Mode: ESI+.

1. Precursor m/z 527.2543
- dominant [50-100%]: 219.1128 [C12H15N2O2+]
- major [20-50%]: 267.1168	233.1498 [C10H21N2O4+]	136.0760 [C8H10NO+]	229.1556 [C11H21N2O3+]	86.0966 [C5H12N+]	230.1582
- minor [5-20%]: 295.1114 [C14H19N2O3S+]	215.1398 [C10H19N2O3+]	174.0914 [C11H12NO+]	104.0529 [C4H10NS+]	346.1778	132.1020 [C6H14NO2+]	187.1449 [C9H19N2O2+]	157.0975 [C7H13N2O2+]	396.1600 [C18H26N3O5S+]	185.0924 [C8H13N2O3+]	243.1354	509.2396	169.1334 [C9H17N2O+]	233.0939	197.1294 [C10H17N2O2+]	129.1019 [C6H13N2O+]	122.1605	313.2941	452.4569
- trace [0-5%]: 178.0885	205.1015
ID: C24H39N4O7S+; most likely C24H38N4O7S as [M+H]+. No structure assigned. RT 2.6 min.
Candidates for C24H38N4O7S [M+H]+, with the chance of each: CSCCC(NC(=O)C(N)Cc1ccc(O)cc1)C(=O)NC(C(=O)NC(CC(C)C)C(=O)O)C(C)O (in silico), p=7%; CCC(C)C(NC(=O)C(NC(=O)C(CCSC)NC(=O)C(N)Cc1ccc(O)cc1)C(C)O)C(=O)O (in silico), p=7%; other, p=86%

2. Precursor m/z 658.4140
- dominant [50-100%]: 86.0966 [C5H12N+]	228.1349 [C10H18N3O3+]
- major [20-50%]: 440.2872	341.2189 [C16H29N4O4+]	327.2041	185.1649 [C10H21N2O+]	313.2238 [C15H29N4O3+]	412.2920
- minor [5-20%]: 299.2080 [C14H27N4O3+]	553.3698 [C27H49N6O6+]	213.1603 [C11H21N2O2+]	395.2662 [C20H35N4O4+]	253.2266	171.1127 [C8H15N2O2+]	658.4101 [precursor]	281.2235 [C16H29N2O2+]	525.3774 [C26H49N6O5+]	200.1398 [C9H18N3O2+]	454.3046	91.9041
- trace [0-5%]: 266.7491	383.2744	95.8948	289.7577	129.1023
ID: C30H56N7O9+; most likely C30H55N7O9 as [M+H]+. No structure assigned. RT 2.6 min.

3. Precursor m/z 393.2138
- dominant [50-100%]: 86.0966 [C5H12N+]
- minor [5-20%]: 120.0808 [C8H10N+]	228.1345 [C10H18N3O3+]	166.0863 [C9H12NO2+]
- trace [0-5%]: 200.1394 [C9H18N3O2+]	279.1703 [C15H23N2O3+]	183.1130	115.0501
ID: C19H29N4O5+; most likely C19H28N4O5 as [M+H]+. No structure assigned. Class: Polypeptides. RT 2.6 min.
Candidates for C19H28N4O5 [M+H]+, with the chance of each: CC(C)CC(NC(=O)CNC(=O)CN)C(=O)NC(Cc1ccccc1)C(=O)O (in silico), p=17%; other, p=83%

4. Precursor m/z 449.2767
- dominant [50-100%]: 120.0809 [C8H10N+]	191.1181 [C11H15N2O+]	219.1132 [C12H15N2O2+]
- major [20-50%]: 231.1703 [C11H23N2O3+]	86.0966 [C5H12N+]
- minor [5-20%]: 199.1808 [C11H23N2O+]	318.1815 [C17H24N3O3+]	175.0867 [C10H11N2O+]	449.2785 [precursor]	116.0706 [C5H10NO2+]
- trace [0-5%]: 219.1475	84.0810 [C5H10N+]	219.0918 [C15H11N2+]	132.1023 [C6H14NO2+]	129.1025	263.1414	290.0873	363.1811	247.1425	234.0214	187.0866	80.0444
ID: C23H37N4O5+; most likely C23H36N4O5 as [M+H]+. No structure assigned. Class: Polypeptides. RT 2.9 min.

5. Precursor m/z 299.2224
- dominant [50-100%]: 263.2008 [C17H27O2+ loss of 2 H2O]	147.1170 [C11H15+]	121.1013 [C9H13+]	95.0856 [C7H11+]	81.0701 [C6H9+]	173.1326
- major [20-50%]: 107.0857 [C8H11+]	93.0701 [C7H9+]	161.1328 [C12H17+]	133.1011 [C10H13+]	135.1171 [C10H15+]	109.1013 [C8H13+]	207.1376	105.0700 [C8H9+]	237.1852 [C15H25O2+ loss of C2H6O2]	149.1328 [C11H17+]	119.0856 [C9H11+]	201.1637 [C15H21+ loss of C2H10O4]	189.1279	193.1230	171.1172	175.1116	91.0544 [C7H7+]	145.1011 [C11H13+]	227.1794 [C17H23+ loss of H8O4]	131.0856 [C10H11+]	245.1899 [C17H25O+ loss of 3 H2O]
- minor [5-20%]: 163.1122 [C11H15O+]	83.0857 [C6H11+]	79.0545 [C6H7+]	151.1120 [C10H15O+]	157.1016 [C12H13+]	163.1482 [C12H19+]	97.0647 [C6H9O+]	111.0807 [C7H11O+]	203.1797 [C15H23+ loss of C2H8O4]
ID: Tentative composition C17H31O4+. RT 3.1 min.

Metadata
Source: Bacillus subtilis
MS platform: Q Exactive
Preparation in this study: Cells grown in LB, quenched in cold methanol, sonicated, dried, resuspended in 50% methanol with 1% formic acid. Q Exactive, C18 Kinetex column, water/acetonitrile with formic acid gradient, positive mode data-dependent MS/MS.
Study: Bacillus-Fungus interaction IV
Tags: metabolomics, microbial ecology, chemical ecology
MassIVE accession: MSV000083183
